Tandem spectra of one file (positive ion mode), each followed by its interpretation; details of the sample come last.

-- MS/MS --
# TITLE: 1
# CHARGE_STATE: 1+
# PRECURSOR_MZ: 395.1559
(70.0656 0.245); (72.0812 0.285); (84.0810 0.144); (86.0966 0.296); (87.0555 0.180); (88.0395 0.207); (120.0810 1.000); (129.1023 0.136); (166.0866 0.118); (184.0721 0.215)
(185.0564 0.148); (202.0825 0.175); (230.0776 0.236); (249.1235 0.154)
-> C17H23N4O7+; most likely C17H22N4O7 as [M+H]+. No structure assigned. Likely class: Polypeptides. Estimated probability 0.98. Retention time: 0.9 min.
Peak assignments: 249.1235 = C13H17N2O3+ | 230.0776 = C8H12N3O5+ | 202.0825 = C7H12N3O4+ | 185.0564 = C7H9N2O4+ | 184.0721 = C7H10N3O3+ | 166.0866 = C9H12NO2+ | 120.0810 = C8H10N+ | 88.0395 = C3H6NO2+ | 87.0555 = C3H7N2O+ | 86.0966 = C5H12N+ | 84.0810 = C5H10N+ | 72.0812 = C4H10N+ | 70.0656 = C4H8N+
Ranked candidates for C17H22N4O7 [M+H]+: Asn-Asp-Phe, NC(=O)CC(N)C(=O)NC(CC(=O)O)C(=O)NC(Cc1ccccc1)C(=O)O (0.46) | Asp-Asn-Phe, NC(=O)CC(NC(=O)C(N)CC(=O)O)C(=O)NC(Cc1ccccc1)C(=O)O (0.07) | not listed (0.47)

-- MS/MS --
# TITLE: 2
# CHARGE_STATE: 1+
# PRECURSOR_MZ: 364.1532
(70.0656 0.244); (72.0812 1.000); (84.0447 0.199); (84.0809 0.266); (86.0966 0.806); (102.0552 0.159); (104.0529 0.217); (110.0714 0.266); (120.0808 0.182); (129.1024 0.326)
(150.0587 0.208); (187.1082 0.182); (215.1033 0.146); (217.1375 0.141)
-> C14H26N3O6S+; most likely C14H25N3O6S as [M+H]+. No structure assigned. Estimated probability 0.96. Retention time: 0.9 min.
Peak assignments: 217.1375 = C10H21N2OS+ | 215.1033 = C9H15N2O4+ | 187.1082 = C8H15N2O3+ | 150.0587 = C5H12NO2S+ | 120.0808 = C8H10N+ | 110.0714 = C5H8N3+ | 104.0529 = C4H10NS+ | 102.0552 = C4H8NO2+ | 86.0966 = C5H12N+ | 84.0809 = C5H10N+ | 84.0447 = C4H6NO+ | 72.0812 = C4H10N+ | 70.0656 = C4H8N+

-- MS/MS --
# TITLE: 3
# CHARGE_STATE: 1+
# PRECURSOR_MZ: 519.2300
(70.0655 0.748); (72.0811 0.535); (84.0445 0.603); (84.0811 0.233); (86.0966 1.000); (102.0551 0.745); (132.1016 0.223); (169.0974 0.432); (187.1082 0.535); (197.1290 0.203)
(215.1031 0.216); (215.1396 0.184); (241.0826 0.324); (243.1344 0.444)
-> C21H35N4O11+; most likely C21H34N4O11 as [M+H]+. No structure assigned. Estimated probability 0.96. Retention time: 1.5 min.
Peak assignments: 243.1344 = C11H19N2O4+ | 241.0826 = C10H13N2O5+ | 215.1396 = C10H19N2O3+ | 215.1031 = C9H15N2O4+ | 197.1290 = C10H17N2O2+ | 187.1082 = C8H15N2O3+ | 169.0974 = C8H13N2O2+ | 132.1016 = C6H14NO2+ | 102.0551 = C4H8NO2+ | 86.0966 = C5H12N+ | 84.0811 = C5H10N+ | 84.0445 = C4H6NO+ | 72.0811 = C4H10N+ | 70.0655 = C4H8N+
Ranked candidates for C21H34N4O11 [M+H]+: CC(C)CC(NC(=O)C(CCC(=O)O)NC(=O)C(CCC(=O)O)NC(=O)C(N)CCC(=O)O)C(=O)O (in silico) (0.09) | CCC(C)C(NC(=O)C(CCC(=O)O)NC(=O)C(CCC(=O)O)NC(=O)C(N)CCC(=O)O)C(=O)O (in silico) (0.06) | not listed (0.85)

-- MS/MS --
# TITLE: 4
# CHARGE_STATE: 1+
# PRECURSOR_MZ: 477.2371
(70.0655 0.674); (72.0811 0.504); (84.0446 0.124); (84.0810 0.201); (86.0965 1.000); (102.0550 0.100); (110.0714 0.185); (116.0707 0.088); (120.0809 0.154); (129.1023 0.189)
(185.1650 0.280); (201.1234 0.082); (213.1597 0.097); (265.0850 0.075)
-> C20H37N4O7S+; most likely C20H36N4O7S as [M+H]+. No structure assigned. Estimated probability 0.99. Retention time: 2.4 min.
Peak assignments: 265.0850 = C9H17N2O5S+ | 213.1597 = C11H21N2O2+ | 201.1234 = C9H17N2O3+ | 185.1650 = C10H21N2O+ | 120.0809 = C8H10N+ | 116.0707 = C5H10NO2+ | 110.0714 = C5H8N3+ | 102.0550 = C4H8NO2+ | 86.0965 = C5H12N+ | 84.0810 = C5H10N+ | 84.0446 = C4H6NO+ | 72.0811 = C4H10N+ | 70.0655 = C4H8N+

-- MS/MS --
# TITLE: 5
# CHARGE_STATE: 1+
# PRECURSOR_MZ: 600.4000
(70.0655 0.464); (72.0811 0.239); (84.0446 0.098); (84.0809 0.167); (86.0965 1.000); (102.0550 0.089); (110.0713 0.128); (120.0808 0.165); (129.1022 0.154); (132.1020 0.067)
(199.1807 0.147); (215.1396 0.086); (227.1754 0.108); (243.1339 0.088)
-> C29H54N5O8+; most likely C29H53N5O8 as [M+H]+. No structure assigned. Estimated probability 0.97. Retention time: 3.7 min.
Peak assignments: 243.1339 = C11H19N2O4+ | 227.1754 = C12H23N2O2+ | 215.1396 = C10H19N2O3+ | 199.1807 = C11H23N2O+ | 132.1020 = C6H14NO2+ | 120.0808 = C8H10N+ | 110.0713 = C5H8N3+ | 102.0550 = C4H8NO2+ | 86.0965 = C5H12N+ | 84.0809 = C5H10N+ | 84.0446 = C4H6NO+ | 72.0811 = C4H10N+ | 70.0655 = C4H8N+

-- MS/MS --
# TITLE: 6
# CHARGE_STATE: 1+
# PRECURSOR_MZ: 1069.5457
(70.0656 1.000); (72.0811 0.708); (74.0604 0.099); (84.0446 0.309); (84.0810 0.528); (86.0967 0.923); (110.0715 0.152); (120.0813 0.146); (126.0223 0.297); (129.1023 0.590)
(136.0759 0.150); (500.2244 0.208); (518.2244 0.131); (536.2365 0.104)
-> Ion formula C52H90KN2O14S2+; adduct and structure open. Another ion of the same compound would help confirm this. Estimated probability 0.98. Retention time: 3.8 min.
Peak assignments: 136.0759 = C8H10NO+ | 126.0223 = C2H8NO3S+ | 120.0813 = C8H10N+ | 86.0967 = C5H12N+ | 84.0810 = C5H10N+ | 84.0446 = C4H6NO+ | 74.0604 = C3H8NO+ | 72.0811 = C4H10N+ | 70.0656 = C4H8N+

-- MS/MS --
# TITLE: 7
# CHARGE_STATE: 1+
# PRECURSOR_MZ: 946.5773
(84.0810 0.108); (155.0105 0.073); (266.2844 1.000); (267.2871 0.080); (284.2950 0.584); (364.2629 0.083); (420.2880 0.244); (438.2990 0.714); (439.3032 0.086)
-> No confident match or formula. Retention time: 6.3 min.

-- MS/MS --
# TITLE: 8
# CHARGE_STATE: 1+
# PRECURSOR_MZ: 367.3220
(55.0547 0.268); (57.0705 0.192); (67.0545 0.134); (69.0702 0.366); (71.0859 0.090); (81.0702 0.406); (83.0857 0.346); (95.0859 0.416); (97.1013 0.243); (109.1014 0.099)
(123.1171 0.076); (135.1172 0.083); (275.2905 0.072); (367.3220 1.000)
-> Ion formula C23H43O3+; adduct and structure open. Likely class: Glycerolipids. May be an in-source fragment. Estimated probability 1.00. Retention time: 6.9 min.
Peak assignments: 367.3220 = C23H43O3+ precursor | 135.1172 = C10H15+ | 123.1171 = C9H15+ | 109.1014 = C8H13+ | 97.1013 = C7H13+ | 95.0859 = C7H11+ | 83.0857 = C6H11+ | 81.0702 = C6H9+ | 71.0859 = C5H11+ | 69.0702 = C5H9+ | 67.0545 = C5H7+ | 57.0705 = C4H9+ | 55.0547 = C4H7+

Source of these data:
Sample origin: Mus musculus
Instrument: Q Exactive
Material: duodenum
Extract: methanol-water (1:1)
Method: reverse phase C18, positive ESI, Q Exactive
Project: ABX 3D Mouse Plates 1-16
MassIVE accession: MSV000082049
